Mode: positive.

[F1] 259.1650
• 72.045 → 0.039 C3H6NO+ (loss of C9H17NO3),
• 72.081 → 0.062 C4H10N+ (loss of C8H13NO4),
• 81.034 → 0.039 C5H5O+ (loss of C7H18N2O3),
• 84.044 → 0.052 C4H6NO+ (loss of C8H17NO3),
• 84.081 → 0.208 C5H10N+ (loss of C7H13NO4),
• 86.096 → 0.245 C5H12N+ (loss of C7H11NO4),
• 98.096 → 0.157 C6H12N+ (loss of C6H11NO4),
• 113.082 → 0.039,
• 126.055 → 0.039 C6H8NO2+ (loss of C6H15NO2),
• 126.092 → 0.065 C7H12NO+ (loss of C5H11NO3),
• 127.039 → 0.044 C6H7O3+ (loss of C6H16N2O),
• 128.107 → 0.169 C7H14NO+ (loss of C5H9NO3),
• 130.050 → 0.032 C5H8NO3+ (loss of C7H15NO),
• 143.118 → 0.083 C7H15N2O+ (loss of C5H8O3),
• 146.027 → 0.027,
• 154.123 → 0.043 C9H16NO+ (loss of C3H7NO3),
• 157.133 → 0.056 C8H17N2O+ (loss of C4H6O3),
• 182.118 → 0.268 C10H16NO2+ (loss of C2H7NO2),
• 199.144 → 0.199 C10H19N2O2+ (loss of C2H4O2),
• 200.129 → 0.098 C10H18NO3+ (loss of C2H5NO),
• 201.074 → 0.043,
• 201.123 → 0.155 C9H17N2O3+ (loss of C3H6O),
• 205.097 → 0.042,
• 213.160 → 0.093 C11H21N2O2+ (loss of CH2O2),
• 231.079 → 0.042,
• 241.154 → 0.130 C12H21N2O3+ (loss of H2O),
• 243.171 → 0.056,
• 259.165 → 1.000 C12H23N2O4+ (precursor)
Result: Likely formula C12H22N2O4 ([M+H]+, ion C12H23N2O4+). Retention 0.4 min.
Chance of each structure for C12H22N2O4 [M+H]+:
- CC(=O)NCCCCCNC(=O)CCCC(=O)O (in silico): 20%
- something else: 80%

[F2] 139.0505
• 54.947 → 0.044,
• 70.040 → 0.019,
• 70.942 → 0.131,
• 71.061 → 0.025,
• 72.937 → 0.020,
• 74.097 → 0.067,
• 80.945 → 0.018,
• 84.081 → 0.024,
• 88.952 → 0.065,
• 91.889 → 0.020,
• 93.045 → 0.035,
• 93.070 → 0.021,
• 95.049 → 0.038,
• 95.085 → 0.024,
• 96.044 → 0.026,
• 98.961 → 0.019,
• 111.968 → 0.435,
• 112.039 → 0.034,
• 112.076 → 0.034,
• 112.967 → 0.027,
• 113.964 → 0.038,
• 116.966 → 0.057,
• 116.972 → 0.060,
• 121.040 → 1.000 C6H5N2O+ (loss of H2O),
• 121.065 → 0.025,
• 122.043 → 0.084,
• 129.979 → 0.090,
• 139.051 → 0.136 C6H7N2O2+ (precursor)
Result: Likely formula C6H6N2O2 ([M+H]+, ion C6H7N2O2+). Retention 0.4 min.
Chance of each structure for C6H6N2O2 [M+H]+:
- Urocanic acid, O=C(O)C=Cc1cnc[nH]1: 37%
- 2-aminonicotinic acid, Nc1ncccc1C(=O)O: 14%
- something else: 49%

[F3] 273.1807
• 84.081 → 0.100 C5H10N+ (loss of C8H15NO4),
• 86.060 → 0.049 C4H8NO+ (loss of C9H17NO3),
• 86.096 → 0.290 C5H12N+ (loss of C8H13NO4),
• 90.977 → 0.018,
• 98.096 → 0.022 C6H12N+ (loss of C7H13NO4),
• 102.091 → 0.028 C5H12NO+ (loss of C8H13NO3),
• 112.112 → 0.017 C7H14N+ (loss of C6H11NO4),
• 114.055 → 0.017 C5H8NO2+ (loss of C8H17NO2),
• 123.117 → 0.016 C9H15+ (loss of C4H10N2O4),
• 125.000 → 0.018,
• 126.055 → 0.059 C6H8NO2+ (loss of C7H17NO2),
• 140.107 → 0.031 C8H14NO+ (loss of C5H11NO3),
• 142.123 → 0.208 C8H16NO+ (loss of C5H9NO3),
• 148.112 → 0.023 C10H14N+ (loss of C3H11NO4),
• 154.123 → 0.040 C9H16NO+ (loss of C4H9NO3),
• 159.149 → 0.027 C8H19N2O+ (loss of C5H6O3),
• 171.149 → 0.029 C9H19N2O+ (loss of C4H6O3),
• 182.118 → 0.210 C10H16NO2+ (loss of C3H9NO2),
• 183.121 → 0.025,
• 199.145 → 0.194 C10H19N2O2+ (loss of C3H6O2),
• 200.129 → 0.178 C10H18NO3+ (loss of C3H7NO),
• 200.148 → 0.040,
• 201.131 → 0.018,
• 215.139 → 0.028 C10H19N2O3+ (loss of C3H6O),
• 227.175 → 0.051 C12H23N2O2+ (loss of CH2O2),
• 255.170 → 0.110 C13H23N2O3+ (loss of H2O),
• 257.186 → 0.020,
• 273.181 → 1.000 C13H25N2O4+ (precursor)
Result: Likely formula C13H24N2O4 ([M+H]+, ion C13H25N2O4+). Retention 0.4 min.
Chance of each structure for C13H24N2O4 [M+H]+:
- CCC(=O)NCCCCCNC(=O)CCCC(=O)O (in silico): 20%
- something else: 80%

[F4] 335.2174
• 82.065 → 0.030,
• 84.081 → 0.719 C5H10N+,
• 85.084 → 0.045,
• 86.096 → 0.131 C5H12N+,
• 110.060 → 0.047 C6H8NO+,
• 123.044 → 0.029,
• 128.107 → 0.028,
• 145.133 → 0.058 C7H17N2O+ (loss of C8H14O5),
• 154.123 → 0.228 C9H16NO+ (loss of C6H15NO5),
• 156.138 → 0.068 C9H18NO+ (loss of C6H13NO5),
• 164.107 → 0.146 C10H14NO+ (loss of C5H17NO5),
• 173.165 → 0.116 C9H21N2O+ (loss of C6H10O5),
• 174.169 → 0.028,
• 176.107 → 0.070 C11H14NO+ (loss of C4H17NO5),
• 181.134 → 0.042 C10H17N2O+ (loss of C5H14O5),
• 223.143 → 0.029,
• 236.091 → 0.029,
• 239.175 → 0.038,
• 250.886 → 0.035,
• 251.175 → 1.000 C14H23N2O2+ (loss of CH8O4),
• 252.179 → 0.172,
• 263.175 → 0.069 C15H23N2O2+ (loss of H8O4),
• 266.799 → 0.030,
• 281.186 → 0.161 C15H25N2O3+ (loss of 3 H2O),
• 299.196 → 0.129 C15H27N2O4+ (loss of 2 H2O),
• 317.207 → 0.253 C15H29N2O5+ (loss of H2O),
• 318.210 → 0.056,
• 335.218 → 0.287 C15H31N2O6+ (precursor)
Result: Likely formula C15H30N2O6 ([M+H]+, ion C15H31N2O6+). Retention 0.4 min.
Chance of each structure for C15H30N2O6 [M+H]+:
- CCCC(=O)NCCCCCNCC(=O)C(O)C(O)C(O)CO (in silico): 11%
- something else: 89%

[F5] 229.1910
• 69.097 → 0.019,
• 70.065 → 0.032,
• 81.012 → 0.021,
• 84.081 → 0.157 C5H10N+ (loss of C7H15NO2),
• 84.960 → 0.051,
• 86.060 → 0.034,
• 86.097 → 0.198 C5H12N+ (loss of C7H13NO2),
• 88.968 → 0.024,
• 98.096 → 0.578 C6H12N+ (loss of C6H13NO2),
• 114.066 → 0.026,
• 128.107 → 0.102 C7H14NO+ (loss of C5H11NO),
• 142.123 → 0.112 C8H16NO+ (loss of C4H9NO),
• 145.124 → 0.023,
• 153.055 → 0.024,
• 157.134 → 0.197 C8H17N2O+ (loss of C4H8O),
• 159.149 → 0.069 C8H19N2O+ (loss of C4H6O),
• 167.082 → 0.024,
• 171.149 → 1.000 C9H19N2O+ (loss of C3H6O),
• 172.153 → 0.122,
• 192.911 → 0.045,
• 212.129 → 0.025,
• 225.156 → 0.027,
• 229.191 → 0.128 C12H25N2O2+ (precursor)
Result: Likely formula C12H24N2O2 ([M+H]+, ion C12H25N2O2+). Retention 0.5 min.

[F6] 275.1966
• 62.982 → 0.059,
• 63.071 → 0.047,
• 69.052 → 0.052,
• 84.081 → 0.323 C5H10N+ (loss of C8H17NO4),
• 85.964 → 0.054,
• 86.096 → 0.062 C5H12N+ (loss of C8H15NO4),
• 86.936 → 0.055,
• 103.095 → 0.056,
• 111.044 → 0.073 C6H7O2+ (loss of C7H20N2O2),
• 124.112 → 0.114 C8H14N+ (loss of C5H13NO4),
• 130.087 → 0.171 C6H12NO2+ (loss of C7H15NO2),
• 131.906 → 0.060,
• 138.055 → 0.089 C7H8NO2+ (loss of C6H19NO2),
• 142.123 → 0.112 C8H16NO+ (loss of C5H11NO3),
• 158.118 → 0.079 C8H16NO2+ (loss of C5H11NO2),
• 163.011 → 0.054,
• 169.134 → 0.096 C9H17N2O+ (loss of C4H10O3),
• 171.149 → 0.065 C9H19N2O+ (loss of C4H8O3),
• 184.111 → 0.052,
• 187.145 → 0.151 C9H19N2O2+ (loss of C4H8O2),
• 205.155 → 0.191 C9H21N2O3+ (loss of C4H6O),
• 228.282 → 0.061,
• 239.176 → 0.068 C13H23N2O2+ (loss of 2 H2O),
• 253.881 → 0.130,
• 257.187 → 0.223 C13H25N2O3+ (loss of H2O),
• 269.062 → 0.052,
• 275.196 → 1.000 C13H27N2O4+ (precursor)
Result: Likely formula C13H26N2O4 ([M+H]+, ion C13H27N2O4+). Retention 0.5 min.
Chance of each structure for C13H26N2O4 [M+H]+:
- CCCC(=O)NC(CCCCNCC(C)O)C(=O)O (in silico): 20%
- something else: 80%

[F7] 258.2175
• 86.097 → 0.052 C5H12N+ (loss of C8H16N2O2),
• 100.076 → 0.629 C5H10NO+ (loss of C8H18N2O),
• 101.079 → 0.041,
• 114.092 → 0.075 C6H12NO+ (loss of C7H16N2O),
• 128.107 → 0.403 C7H14NO+ (loss of C6H14N2O),
• 130.050 → 0.058,
• 142.050 → 0.053,
• 142.123 → 0.108 C8H16NO+ (loss of C5H12N2O),
• 162.054 → 0.047,
• 167.982 → 0.044,
• 171.149 → 0.050 C9H19N2O+ (loss of C4H9NO),
• 234.962 → 0.047,
• 240.087 → 0.058,
• 241.191 → 0.108 C13H25N2O2+ (loss of NH3),
• 258.218 → 1.000 C13H28N3O2+ (precursor)
Result: Likely formula C13H27N3O2 ([M+H]+, ion C13H28N3O2+). Retention 0.5 min.
Chance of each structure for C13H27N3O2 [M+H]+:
- CCCC(=O)NCCCCNCCCNC(C)=O (in silico): 12%
- CCCC(=O)NCCCNCCCCNC(C)=O (in silico): 7%
- something else: 81%

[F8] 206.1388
• 55.055 → 0.054 C4H7+ (loss of C5H13NO4),
• 58.066 → 0.160 C3H8N+ (loss of C6H12O4),
• 69.070 → 0.045 C5H9+ (loss of C4H11NO4),
• 74.024 → 0.123 C2H4NO2+ (loss of C7H16O2),
• 76.076 → 1.000 C3H10NO+ (loss of C6H10O3),
• 78.998 → 0.045,
• 81.034 → 0.087 C5H5O+ (loss of C4H15NO3),
• 84.960 → 0.167,
• 86.097 → 0.092 C5H12N+ (loss of C4H8O4),
• 87.044 → 0.061 C4H7O2+ (loss of C5H13NO2),
• 90.976 → 0.066,
• 100.076 → 0.676 C5H10NO+ (loss of C4H10O3),
• 101.060 → 0.140 C5H9O2+ (loss of C4H11NO2),
• 101.079 → 0.091,
• 102.055 → 0.288 C4H8NO2+ (loss of C5H12O2),
• 108.081 → 0.333 C7H10N+ (loss of C2H10O4),
• 120.081 → 0.092 C8H10N+ (loss of CH10O4),
• 125.987 → 0.049,
• 143.997 → 0.054,
• 155.977 → 0.054,
• 160.097 → 0.085 C7H14NO3+ (loss of C2H6O),
• 170.118 → 0.175 C9H16NO2+ (loss of 2 H2O),
• 184.970 → 0.161,
• 188.128 → 0.415 C9H18NO3+ (loss of H2O),
• 206.139 → 0.836 C9H20NO4+ (precursor)
Result: The ion is C9H20NO4+. Retention 0.6 min.

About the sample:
Organism or sample type: Homo sapiens
MS platform: Q Exactive
Preparation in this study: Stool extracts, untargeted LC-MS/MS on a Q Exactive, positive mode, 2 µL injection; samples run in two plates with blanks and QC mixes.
Run details: clinical group: schizophrenia; material: stool; method: positive mode, Q Exactive
Study: Schizophrenia and aging study
Tags: Metabolomics, Stool, LC/MS
